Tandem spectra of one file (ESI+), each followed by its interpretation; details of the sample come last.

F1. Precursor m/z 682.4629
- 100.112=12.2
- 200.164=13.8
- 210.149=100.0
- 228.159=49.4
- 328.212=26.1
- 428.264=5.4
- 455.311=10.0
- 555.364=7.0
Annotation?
Enniatin A, C36H63N3O9, [M+H]+, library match (level 2). SMILES CCC(C)C1C(=O)OC(C(C)C)C(=O)N(C)C(C(C)CC)C(=O)OC(C(C)C)C(=O)N(C)C(C(C)CC)C(=O)OC(C(C)C)C(=O)N1C A positional isomer or stereoisomer could give the same spectrum. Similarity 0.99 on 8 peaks. Elutes at 423 s.
Peak formulas, by exact mass: m/z 100.112 C6H14N+; m/z 200.164 C11H22NO2+; m/z 210.149 C12H20NO2+; m/z 228.159 C12H22NO3+; m/z 328.212 C17H30NO5+; m/z 428.264 C22H38NO7+; m/z 455.311 C24H43N2O6+; m/z 555.364 C29H51N2O8+

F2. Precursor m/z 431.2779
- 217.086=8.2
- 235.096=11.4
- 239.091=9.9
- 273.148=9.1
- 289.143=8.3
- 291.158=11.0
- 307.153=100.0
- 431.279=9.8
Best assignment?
C26H39O5+; most likely C26H38O5 as [M+H]+. No structure assigned. Elutes at 424 s.
Peak formulas, by exact mass: m/z 217.086 C13H13O3+; m/z 235.096 C13H15O4+; m/z 239.091 C12H15O5+; m/z 273.148 C17H21O3+; m/z 289.143 C17H21O4+; m/z 291.158 C17H23O4+; m/z 307.153 C17H23O5+; m/z 431.279 C26H39O5+ precursor
Chance of each structure for C26H38O5 [M+H]+: Lupulone C, CC(C)=CCC1(CC=C(C)C)C(=O)C(C(=O)CC(C)C)=C2OC(C(C)(C)O)CC2=C1O, p=19%; CC(C)=CCC1=C2OC(C(C)(C)O)CC2(CC=C(C)C)C(=O)C(C(=O)CC(C)C)=C1O, p=6%; CCC(C)C(=O)C1=C(O)C(CC=C(C)C)=C2OC(C(C)(C)O)CC2(CC=C(C)C)C1=O (in silico), p=4%; CCC(C)C(=O)C1=C2OC(C(C)(C)O)CC2=C(O)C(CC=C(C)C)(CC=C(C)C)C1=O, p=3%; none of these, p=68%

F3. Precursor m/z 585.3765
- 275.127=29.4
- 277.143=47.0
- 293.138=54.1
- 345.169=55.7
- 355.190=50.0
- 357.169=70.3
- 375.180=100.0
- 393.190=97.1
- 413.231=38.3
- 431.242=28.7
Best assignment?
C35H53O7+; most likely C35H52O7 as [M+H]+. No structure assigned. Elutes at 425 s.
Peak formulas, by exact mass: m/z 275.127 C16H19O4+; m/z 277.143 C16H21O4+; m/z 293.138 C16H21O5+; m/z 345.169 C20H25O5+; m/z 355.190 C22H27O4+; m/z 357.169 C21H25O5+; m/z 375.180 C21H27O6+; m/z 393.190 C21H29O7+; m/z 413.231 C25H33O5+; m/z 431.242 C25H35O6+

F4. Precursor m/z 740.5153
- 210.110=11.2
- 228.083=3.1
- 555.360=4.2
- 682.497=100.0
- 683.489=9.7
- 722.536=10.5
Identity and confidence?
Ion formula C38H70N5O9+; adduct and structure open. This ion alone may not settle the call. Elutes at 426 s.
Peak formulas, by exact mass: m/z 210.110 C9H14N4O2+•; m/z 682.497 C37H68N3O8+ (CH2N2O lost)

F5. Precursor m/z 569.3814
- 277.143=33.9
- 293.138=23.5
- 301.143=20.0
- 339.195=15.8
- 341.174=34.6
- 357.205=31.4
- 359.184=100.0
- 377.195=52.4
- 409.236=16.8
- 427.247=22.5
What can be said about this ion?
C35H53O6+; most likely C35H52O6 as [M+H]+. No structure assigned. Elutes at 429 s.
Peak formulas, by exact mass: m/z 277.143 C16H21O4+; m/z 293.138 C16H21O5+; m/z 301.143 C18H21O4+; m/z 339.195 C22H27O3+; m/z 341.174 C21H25O4+; m/z 357.205 C22H29O4+; m/z 359.184 C21H27O5+; m/z 377.195 C21H29O6+; m/z 409.236 C26H33O4+; m/z 427.247 C26H35O5+

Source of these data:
Source given for the study: soil microbial community
Mass spectrometer: LTQ Orbitrap Velos Pro
Sample: treatment: rewetting with water to 19% gravimetric water; method: LC-MS/MS positive mode, reversed-phase lipidomics; material: arid grassland soil; time: 30 min after wet-up
Dataset: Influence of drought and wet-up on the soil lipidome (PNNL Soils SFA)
